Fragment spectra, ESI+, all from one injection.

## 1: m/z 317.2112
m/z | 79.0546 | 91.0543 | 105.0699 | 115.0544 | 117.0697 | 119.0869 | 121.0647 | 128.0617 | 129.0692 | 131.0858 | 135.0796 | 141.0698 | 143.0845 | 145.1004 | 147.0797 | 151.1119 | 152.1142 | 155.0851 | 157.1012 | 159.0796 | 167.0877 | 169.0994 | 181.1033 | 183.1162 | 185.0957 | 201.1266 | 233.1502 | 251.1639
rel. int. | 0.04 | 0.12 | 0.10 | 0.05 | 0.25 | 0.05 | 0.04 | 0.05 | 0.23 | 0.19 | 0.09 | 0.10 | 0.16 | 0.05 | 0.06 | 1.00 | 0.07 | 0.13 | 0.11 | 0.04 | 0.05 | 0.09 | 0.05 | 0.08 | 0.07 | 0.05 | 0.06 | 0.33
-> Composition C20H29O3+; not identified further. Confidence 1.00. It comes off at 365 s.
Fragment ions: 91.0543 C7H7+; 105.0699 C8H9+; 115.0544 C9H7+; 117.0697 C9H9+; 129.0692 C10H9+ (loss of C10H20O3); 131.0858 C10H11+ (loss of C10H18O3); 135.0796 C9H11O+ (loss of C11H18O2); 141.0698 C11H9+ (loss of C9H20O3); 145.1004 C11H13+ (loss of C9H16O3); 147.0797 C10H11O+ (loss of C10H18O2); 151.1119 C10H15O+ (loss of C10H14O2); 155.0851 C12H11+ (loss of C8H18O3); 157.1012 C12H13+ (loss of C8H16O3); 159.0796 C11H11O+ (loss of C9H18O2); 183.1162 C14H15+ (loss of C6H14O3); 185.0957 C13H13O+ (loss of C7H16O2); 201.1266 C14H17O+ (loss of C6H12O2); 251.1639 C15H23O3+ (loss of C5H6)

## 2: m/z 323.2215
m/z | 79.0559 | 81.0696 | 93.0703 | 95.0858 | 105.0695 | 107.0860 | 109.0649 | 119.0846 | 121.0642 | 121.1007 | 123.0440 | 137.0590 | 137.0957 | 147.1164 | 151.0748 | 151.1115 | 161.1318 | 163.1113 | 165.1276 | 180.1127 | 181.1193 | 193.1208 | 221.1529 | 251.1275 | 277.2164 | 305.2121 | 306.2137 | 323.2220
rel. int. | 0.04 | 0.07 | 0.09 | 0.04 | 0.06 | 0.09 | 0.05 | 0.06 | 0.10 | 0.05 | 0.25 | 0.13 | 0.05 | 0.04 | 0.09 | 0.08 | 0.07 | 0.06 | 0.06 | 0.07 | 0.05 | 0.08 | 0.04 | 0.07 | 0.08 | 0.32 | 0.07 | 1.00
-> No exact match. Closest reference: 6-Oxocativic acid, CC1=CC(=O)C2C(C)(C)CCCC2(C)C1CCC(C)CC(=O)O ([M+H]+ 321.2424), shifted by +1.9793 (+O -CH2). Formula C19H30O4, [M+H]+. The formula is firmer than the structure. It comes off at 366 s.
Fragment ions: 81.0696 C6H9+; 93.0703 C7H9+; 95.0858 C7H11+; 105.0695 C8H9+; 107.0860 C8H11+; 109.0649 C7H9O+; 119.0846 C9H11+; 121.0642 C8H9O+; 121.1007 C9H13+; 123.0440 C7H7O2+; 137.0590 C8H9O2+ (loss of C11H22O2); 137.0957 C9H13O+ (loss of C10H18O3); 147.1164 C11H15+ (loss of C8H16O4); 151.0748 C9H11O2+ (loss of C10H20O2); 151.1115 C10H15O+ (loss of C9H16O3); 161.1318 C12H17+ (loss of C7H14O4); 163.1113 C11H15O+ (loss of C8H16O3); 165.1276 C11H17O+ (loss of C8H14O3); 221.1529 C14H21O2+ (loss of C5H10O2); 277.2164 C18H29O2+ (loss of CH2O2); 305.2121 C19H29O3+ (loss of H2O); 323.2220 C19H31O4+ precursor

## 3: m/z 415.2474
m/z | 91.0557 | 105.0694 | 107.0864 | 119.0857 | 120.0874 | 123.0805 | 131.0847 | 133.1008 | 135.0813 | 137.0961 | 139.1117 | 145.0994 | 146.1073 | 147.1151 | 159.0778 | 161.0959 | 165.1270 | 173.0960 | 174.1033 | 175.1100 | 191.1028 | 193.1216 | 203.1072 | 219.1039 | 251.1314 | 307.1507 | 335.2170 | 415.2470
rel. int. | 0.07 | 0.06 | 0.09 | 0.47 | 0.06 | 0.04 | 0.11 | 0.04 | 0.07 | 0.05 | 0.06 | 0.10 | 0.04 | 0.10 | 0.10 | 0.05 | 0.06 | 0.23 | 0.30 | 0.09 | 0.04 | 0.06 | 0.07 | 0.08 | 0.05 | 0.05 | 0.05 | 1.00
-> Composition C25H35O5+; not identified further. Confidence 0.97. It comes off at 381 s.
Fragment ions: 105.0694 C8H9+; 107.0864 C8H11+; 119.0857 C9H11+; 123.0805 C8H11O+; 131.0847 C10H11+; 133.1008 C10H13+; 135.0813 C9H11O+; 137.0961 C9H13O+; 139.1117 C9H15O+; 161.0959 C11H13O+; 165.1270 C11H17O+; 173.0960 C12H13O+; 174.1033 C12H14O+•; 193.1216 C12H17O2+; 203.1072 C13H15O2+; 415.2470 C25H35O5+ precursor

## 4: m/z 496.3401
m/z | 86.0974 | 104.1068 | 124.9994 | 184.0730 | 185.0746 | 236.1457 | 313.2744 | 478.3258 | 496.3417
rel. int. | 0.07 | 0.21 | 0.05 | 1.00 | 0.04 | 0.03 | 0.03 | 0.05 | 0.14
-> LPC 16:0, C24H50NO7P, [M+H]+; lysophosphatidylcholine by its class-specific fragments. The spectrum gives chain length, not branching or attachment site. It comes off at 397 s.
Fragment ions: 86.0974 C5H12N+; 104.1068 C5H14NO+; 124.9994 C2H6O4P+; 184.0730 C5H15NO4P+; 496.3417 C24H51NO7P+ precursor

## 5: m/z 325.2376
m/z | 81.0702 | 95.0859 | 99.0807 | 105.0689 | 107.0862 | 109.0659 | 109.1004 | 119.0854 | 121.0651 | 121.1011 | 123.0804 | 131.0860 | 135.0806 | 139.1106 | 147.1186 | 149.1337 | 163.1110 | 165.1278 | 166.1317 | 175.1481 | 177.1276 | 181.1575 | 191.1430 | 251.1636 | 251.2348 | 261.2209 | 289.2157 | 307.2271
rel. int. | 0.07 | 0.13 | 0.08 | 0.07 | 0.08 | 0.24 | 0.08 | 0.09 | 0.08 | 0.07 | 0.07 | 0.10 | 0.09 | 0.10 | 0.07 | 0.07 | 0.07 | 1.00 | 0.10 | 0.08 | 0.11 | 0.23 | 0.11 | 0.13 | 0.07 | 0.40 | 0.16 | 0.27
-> Likely formula C19H32O4 ([M+H]+, ion C19H33O4+). Confidence 0.91. It comes off at 398 s.
Fragment ions: 81.0702 C6H9+; 95.0859 C7H11+; 99.0807 C6H11O+; 105.0689 C8H9+; 107.0862 C8H11+; 109.1004 C8H13+; 119.0854 C9H11+; 121.0651 C8H9O+; 121.1011 C9H13+; 123.0804 C8H11O+; 131.0860 C10H11+ (loss of C9H22O4); 135.0806 C9H11O+ (loss of C10H22O3); 163.1110 C11H15O+ (loss of C8H18O3); 165.1278 C11H17O+ (loss of C8H16O3); 175.1481 C13H19+ (loss of C6H14O4); 177.1276 C12H17O+ (loss of C7H16O3); 191.1430 C13H19O+ (loss of C6H14O3); 251.1636 C15H23O3+ (loss of C4H10O); 261.2209 C18H29O+ (loss of CH2O2 + H2O); 289.2157 C19H29O2+ (loss of 2 H2O); 307.2271 C19H31O3+ (loss of H2O)

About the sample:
Organism: Asparagopsis armata
Instrument: maXis
Study design: Untargeted LC-MS/MS profiling of extracts from different seaweed species collected in Hawaii. The design compares species; there are no interventions.
Preparation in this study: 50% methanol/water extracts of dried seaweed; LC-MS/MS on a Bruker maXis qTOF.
Extract: 50% methanol/water
Material: seaweed thallus
Title: Macroalgae samples from Kona, HI
